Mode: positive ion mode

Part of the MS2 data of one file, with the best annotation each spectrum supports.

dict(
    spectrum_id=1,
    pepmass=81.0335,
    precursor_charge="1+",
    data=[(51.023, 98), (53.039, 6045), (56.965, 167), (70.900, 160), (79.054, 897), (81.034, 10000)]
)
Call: Ion formula C5H5O+; adduct and structure open. Confidence 1.00.
Fragment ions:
53.039 = C4H5+ (loss of CO)
81.034 = precursor

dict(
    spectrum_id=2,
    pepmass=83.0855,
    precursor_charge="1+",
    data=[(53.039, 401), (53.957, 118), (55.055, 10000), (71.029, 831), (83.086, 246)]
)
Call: Ion formula C6H11+; adduct and structure open. Confidence 1.00.
Fragment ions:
53.039 = C4H5+ (loss of C2H6)
55.055 = C4H7+ (loss of C2H4)
83.086 = precursor

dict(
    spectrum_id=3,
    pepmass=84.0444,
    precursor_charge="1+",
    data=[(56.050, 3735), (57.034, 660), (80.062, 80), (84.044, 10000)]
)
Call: C4H6NO+; most likely C4H5NO as [M+H]+. No structure assigned. Confidence 0.92.
Candidates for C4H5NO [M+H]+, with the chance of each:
allyl isocyanate, C=CCN=C=O (0.24)
3-methylideneazetidin-2-one, C=C1CNC1=O (0.08)
3-ethenylaziridin-2-one, C=CC1NC1=O (0.07)
other (0.61)
Fragment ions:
56.050 = C3H6N+ (loss of CO)
57.034 = C3H5O+ (loss of HCN)
84.044 = precursor

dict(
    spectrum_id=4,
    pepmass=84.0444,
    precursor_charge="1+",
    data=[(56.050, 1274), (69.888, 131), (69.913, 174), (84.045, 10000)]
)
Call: C4H6NO+; most likely C4H5NO as [M+H]+. No structure assigned. Confidence 0.91.
Candidates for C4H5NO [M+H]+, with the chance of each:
3-methylideneazetidin-2-one, C=C1CNC1=O (0.06)
allyl isocyanate, C=CCN=C=O (0.04)
3-ethenylaziridin-2-one, C=CC1NC1=O (0.03)
other (0.87)
Fragment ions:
56.050 = C3H6N+ (loss of CO)
84.045 = precursor

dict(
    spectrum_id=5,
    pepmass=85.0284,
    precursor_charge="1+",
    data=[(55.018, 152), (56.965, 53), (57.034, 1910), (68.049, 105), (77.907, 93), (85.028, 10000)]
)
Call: Ion formula C4H5O2+; adduct and structure open. Confidence 1.00.
Fragment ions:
55.018 = C3H3O+ (loss of CH2O)
57.034 = C3H5O+ (loss of CO)
85.028 = precursor

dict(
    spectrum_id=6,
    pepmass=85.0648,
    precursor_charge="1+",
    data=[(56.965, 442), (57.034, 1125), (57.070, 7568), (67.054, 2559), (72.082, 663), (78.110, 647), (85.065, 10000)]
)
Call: Ion formula C5H9O+; adduct and structure open. Confidence 1.00.
Candidates, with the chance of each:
3-Hydroxy-2-pentanone, CCC(O)C(C)=O as [M+H-H2O]+ (0.16)
3-Methyl-2-butenal, CC(C)=CC=O as [M+H]+ (0.03)
Ethyl vinyl ketone, C=CC(=O)CC as [M+H]+ (0.03)
pent-3-en-2-one, CC=CC(C)=O as [M+H]+ (0.03)
other (0.75)
Fragment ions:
57.034 = C3H5O+ (loss of C2H4)
57.070 = C4H9+ (loss of CO)
67.054 = C5H7+ (loss of H2O)
85.065 = precursor

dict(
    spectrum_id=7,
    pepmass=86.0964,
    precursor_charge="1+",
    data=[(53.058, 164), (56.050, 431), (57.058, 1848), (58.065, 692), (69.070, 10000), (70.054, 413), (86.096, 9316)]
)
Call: C5H12N+; most likely C5H11N as [M+H]+. No structure assigned. Confidence 0.82.
Fragment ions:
56.050 = C3H6N+ (loss of C2H6)
58.065 = C3H8N+ (loss of C2H4)
69.070 = C5H9+ (loss of NH3)
86.096 = precursor

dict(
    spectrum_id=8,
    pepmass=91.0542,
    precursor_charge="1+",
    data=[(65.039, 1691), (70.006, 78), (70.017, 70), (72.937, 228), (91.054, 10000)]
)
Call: Ion formula C7H7+; adduct and structure open. Confidence 0.98.
Fragment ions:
65.039 = C5H5+ (loss of C2H2)
91.054 = precursor

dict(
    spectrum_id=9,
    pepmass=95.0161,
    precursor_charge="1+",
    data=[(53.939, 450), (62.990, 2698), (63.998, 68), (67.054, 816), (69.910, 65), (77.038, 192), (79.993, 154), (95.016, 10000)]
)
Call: Ion formula C2H7O2S+; adduct and structure open. Confidence 0.98.
Fragment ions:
62.990 = CH3OS+ (loss of CH4O)
95.016 = precursor

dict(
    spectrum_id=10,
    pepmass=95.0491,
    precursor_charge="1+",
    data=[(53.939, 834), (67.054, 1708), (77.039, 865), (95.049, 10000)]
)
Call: Ion formula C6H7O+; adduct and structure open. Confidence 0.98.
Candidates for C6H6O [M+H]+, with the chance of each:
2-methylidenecyclopent-3-en-1-one, C=C1C=CCC1=O (0.12)
Oxepine, C1=CC=COC=C1 (0.06)
Benzene oxide, C1=CC2OC2C=C1 (0.05)
4-methylidenecyclopent-2-en-1-one, C=C1C=CC(=O)C1 (0.03)
other (0.74)
Fragment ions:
67.054 = C5H7+ (loss of CO)
77.039 = C6H5+ (loss of H2O)
95.049 = precursor

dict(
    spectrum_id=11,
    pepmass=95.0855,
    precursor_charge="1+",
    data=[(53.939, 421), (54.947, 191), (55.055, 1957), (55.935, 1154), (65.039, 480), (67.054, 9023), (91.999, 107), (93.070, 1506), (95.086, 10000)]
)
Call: Ion formula C7H11+; adduct and structure open. Confidence 1.00.
Candidates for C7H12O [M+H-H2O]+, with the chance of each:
2E,4Z-Heptadien-1-ol, CCC=CC=CCO (0.13)
other (0.87)
Fragment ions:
55.055 = C4H7+ (loss of C3H4)
65.039 = C5H5+ (loss of C2H6)
67.054 = C5H7+ (loss of C2H4)
95.086 = precursor

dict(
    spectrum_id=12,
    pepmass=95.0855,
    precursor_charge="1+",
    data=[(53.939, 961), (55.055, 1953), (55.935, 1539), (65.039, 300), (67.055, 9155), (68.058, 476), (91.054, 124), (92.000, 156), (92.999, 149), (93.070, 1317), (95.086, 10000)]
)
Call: Ion formula C7H11+; adduct and structure open. Confidence 1.00.
Candidates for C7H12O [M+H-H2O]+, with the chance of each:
2E,4Z-Heptadien-1-ol, CCC=CC=CCO (0.13)
other (0.87)
Fragment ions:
55.055 = C4H7+ (loss of C3H4)
67.055 = C5H7+ (loss of C2H4)
95.086 = precursor
